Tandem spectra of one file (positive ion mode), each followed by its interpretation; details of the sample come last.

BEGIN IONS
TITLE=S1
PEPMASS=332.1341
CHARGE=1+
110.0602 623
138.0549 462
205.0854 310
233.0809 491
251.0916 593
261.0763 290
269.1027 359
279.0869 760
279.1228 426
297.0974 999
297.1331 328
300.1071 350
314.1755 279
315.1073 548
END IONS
Best ion formula, uncertain: C14H22NO8+. Confidence 0.78. Observed at 1.7 min.
Peak formulas, by exact mass: 205.0854 C12H13O3+ | 233.0809 C13H13O4+ (CH9NO4 lost) | 251.0916 C13H15O5+ (CH7NO3 lost) | 261.0763 C14H13O5+ (H9NO3 lost) | 269.1027 C13H17O6+ (CH5NO2 lost) | 279.0869 C14H15O6+ (2 H2O + NH3 lost) | 297.0974 C14H17O7+ (H2O + NH3 lost) | 300.1071 C13H18NO7+ (CH4O lost) | 315.1073 C14H19O8+ (NH3 lost)

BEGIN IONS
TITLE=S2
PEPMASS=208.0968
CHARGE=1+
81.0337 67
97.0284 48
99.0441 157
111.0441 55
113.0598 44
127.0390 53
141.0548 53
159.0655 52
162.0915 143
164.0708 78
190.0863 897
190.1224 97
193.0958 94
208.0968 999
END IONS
Ion C11H14NO3+, likely [M+H]+ of C11H13NO3; structure open. Confidence 0.77. Observed at 1.8 min.
Peak formulas, by exact mass: 81.0337 C5H5O+ | 97.0284 C5H5O2+ | 99.0441 C5H7O2+ | 111.0441 C6H7O2+ (C5H7NO lost) | 113.0598 C6H9O2+ (C5H5NO lost) | 127.0390 C6H7O3+ (C5H7N lost) | 141.0548 C7H9O3+ (C4H5N lost) | 162.0915 C10H12NO+ (CH2O2 lost) | 164.0708 C9H10NO2+ (C2H4O lost) | 190.0863 C11H12NO2+ (H2O lost) | 208.0968 precursor

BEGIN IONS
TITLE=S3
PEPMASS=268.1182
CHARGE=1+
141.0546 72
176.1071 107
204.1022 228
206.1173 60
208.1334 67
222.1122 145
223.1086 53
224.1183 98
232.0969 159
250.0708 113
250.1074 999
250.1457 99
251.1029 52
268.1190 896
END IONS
Ion C13H18NO5+, likely [M+H]+ of C13H17NO5; structure open. Confidence 0.92. Observed at 1.8 min.
Peak formulas, by exact mass: 141.0546 C7H9O3+ | 176.1071 C11H14NO+ (C2H4O4 lost) | 204.1022 C12H14NO2+ (CH2O2 + H2O lost) | 206.1173 C12H16NO2+ (CH2O3 lost) | 222.1122 C12H16NO3+ (CH2O2 lost) | 232.0969 C13H14NO3+ (2 H2O lost) | 250.1074 C13H16NO4+ (H2O lost) | 268.1190 precursor

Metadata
Source given for the study: environmental samples
Acquired on: Q Exactive
Study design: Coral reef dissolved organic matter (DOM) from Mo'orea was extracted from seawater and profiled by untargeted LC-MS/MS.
Material: seawater DOM (PPL extract)
Method: Q Exactive LC-MS/MS, PPL extract
Setting: coral reef, Mo'orea
Dataset: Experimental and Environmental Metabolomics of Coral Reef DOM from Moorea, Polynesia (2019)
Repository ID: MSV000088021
